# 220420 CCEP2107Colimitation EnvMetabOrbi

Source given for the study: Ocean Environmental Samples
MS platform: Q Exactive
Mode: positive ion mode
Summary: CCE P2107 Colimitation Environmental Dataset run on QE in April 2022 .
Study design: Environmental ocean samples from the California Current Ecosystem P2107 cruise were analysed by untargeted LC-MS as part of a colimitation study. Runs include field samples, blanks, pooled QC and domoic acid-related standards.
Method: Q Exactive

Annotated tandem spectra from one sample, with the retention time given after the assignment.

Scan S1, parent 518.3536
501.328; I=0.07 <C23H49O11+>
177.112; I=0.12 <C8H17O4+>
175.133; I=0.11 <C9H19O3+>
133.086; I=0.48 <C6H13O3+>
131.107; I=0.30 <C7H15O2+>
117.091; I=0.07 <C6H13O2+>
89.060; I=1.00 <C4H9O2+>
87.081; I=0.13 <C5H11O+>
87.044; I=0.07 <C4H7O2+>
Call: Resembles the [M+NH4]+ spectrum of dodecaethylene glycol (OCCOCCOCCOCCOCCOCCOCCOCCOCCOCCOCCOCCO, m/z 564.3590); the precursor differs by -CH2O2. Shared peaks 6, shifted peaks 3. Formula C23H48O11, [M+NH4]+. The scaffold is a hypothesis. Eluted at 5.7 min.

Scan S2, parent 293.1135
293.114; I=1.00 <C14H17N2O5+ (precursor)>
276.087; I=0.03 <C14H14NO5+>
275.174; I=0.04
275.139; I=0.11
275.103; I=0.25 <C14H15N2O4+>
257.092; I=0.04 <C14H13N2O3+>
249.123; I=0.23 <C13H17N2O3+>
247.146; I=0.07
247.109; I=0.08
231.113; I=0.11 <C13H15N2O2+>
203.118; I=0.03 <C12H15N2O+>
161.071; I=0.04 <C9H9N2O+>
111.044; I=0.03 <C6H7O2+>
110.060; I=0.03 <C6H8NO+>
Call: Composition C14H17N2O5+; not identified further. Eluted at 1.3 min.

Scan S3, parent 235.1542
217.098; I=0.09
190.122; I=0.05
190.086; I=0.08
189.089; I=0.06
175.112; I=0.05
175.074; I=0.06
161.096; I=0.05
147.081; I=0.05 <C10H11O+>
133.086; I=0.28 <C6H13O3+>
129.091; I=0.16 <C7H13O2+>
97.065; I=0.05 <C6H9O+>
89.060; I=1.00 <C4H9O2+>
87.044; I=0.52 <C4H7O2+>
85.065; I=0.18 <C5H9O+>
Call: Likely formula C11H22O5 ([M+H]+, ion C11H23O5+). Eluted at 4.1 min.

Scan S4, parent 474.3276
457.301; I=0.10 <C21H45O10+>
177.112; I=0.13 <C8H17O4+>
175.133; I=0.12 <C9H19O3+>
133.086; I=0.48 <C6H13O3+>
131.107; I=0.32 <C7H15O2+>
117.091; I=0.06
89.060; I=1.00 <C4H9O2+>
87.081; I=0.15 <C5H11O+>
87.044; I=0.04 <C4H7O2+>
Call: Level 3: related to the [M+NH4]+ ion of undecaethylene glycol, OCCOCCOCCOCCOCCOCCOCCOCCOCCOCCOCCO, with -CH2O2 (-46.0055 Da). (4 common, 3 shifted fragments) Likely C21H44O10, observed as [M+NH4]+. The link is tentative. Eluted at 5.6 min.

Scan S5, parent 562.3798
545.352; I=0.04
177.112; I=0.12 <C8H17O4+>
175.133; I=0.11 <C9H19O3+>
133.086; I=0.47 <C6H13O3+>
131.107; I=0.28 <C7H15O2+>
117.091; I=0.07 <C6H13O2+>
89.060; I=1.00 <C4H9O2+>
87.081; I=0.16 <C5H11O+>
87.044; I=0.08 <C4H7O2+>
Call: Likely formula C25H52O12 ([M+NH4]+, ion C25H56NO12+). Eluted at 5.9 min.
Ranked candidates for C25H52O12 [M+NH4]+: CCCOCCOCCOCCOCCOCCOCCOCCOCCOCCOCCOCCO, p=0.43; CC(C)OCCOCCOCCOCCOCCOCCOCCOCCOCCOCCOCCO, p=0.24; not listed, p=0.33

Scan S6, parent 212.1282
212.129; I=0.08 <C11H18NO3+ (precursor)>
180.102; I=0.11 <C10H14NO2+>
150.092; I=1.00 <C9H12NO+>
148.076; I=0.30 <C9H10NO+>
Call: Likely formula C11H17NO3 ([M+H]+, ion C11H18NO3+). Eluted at 5.8 min.

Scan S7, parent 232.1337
232.133; I=1.00 <C14H18NO2+ (precursor)>
214.159; I=0.02
214.123; I=0.02 <C14H16NO+>
214.106; I=0.01
186.128; I=0.02 <C13H16N+>
173.081; I=0.02
172.112; I=0.01 <C12H14N+>
142.086; I=0.01 <C7H12NO2+>
110.105; I=0.02
109.101; I=0.01 <C8H13+>
108.089; I=0.01
107.085; I=0.01 <C8H11+>
99.044; I=0.01 <C5H7O2+>
85.029; I=0.11 <C4H5O2+>
Call: Best ion formula, uncertain: C14H18NO2+. May be an in-source fragment. Eluted at 0.7 min.

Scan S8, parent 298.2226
281.196; I=0.42 <C13H29O6+>
281.139; I=0.06
263.128; I=0.05
239.149; I=0.07 <C10H23O6+>
177.112; I=0.08
175.133; I=0.09
133.086; I=0.43 <C6H13O3+>
131.107; I=0.29 <C7H15O2+>
89.060; I=1.00 <C4H9O2+>
87.081; I=0.16 <C5H11O+>
Call: Likely formula C13H28O6 ([M+NH4]+, ion C13H32NO6+). Eluted at 4.8 min.
Ranked candidates for C13H28O6 [M+NH4]+: 2-[2-[2-[2-(2-propoxyethoxy)ethoxy]ethoxy]ethoxy]ethanol, CCCOCCOCCOCCOCCOCCO, p=0.46; not listed, p=0.54

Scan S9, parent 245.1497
228.123; I=0.09 <C11H18NO4+>
210.113; I=0.03
200.128; I=0.07 <C10H18NO3+>
192.102; I=0.05 <C11H14NO2+>
142.032; I=0.09
128.071; I=0.10 <C6H10NO2+>
114.091; I=0.05 <C6H12NO+>
111.044; I=0.05 <C6H7O2+>
100.076; I=1.00 <C5H10NO+>
Call: Likely formula C11H20N2O4 ([M+H]+, ion C11H21N2O4+). Eluted at 2.3 min.
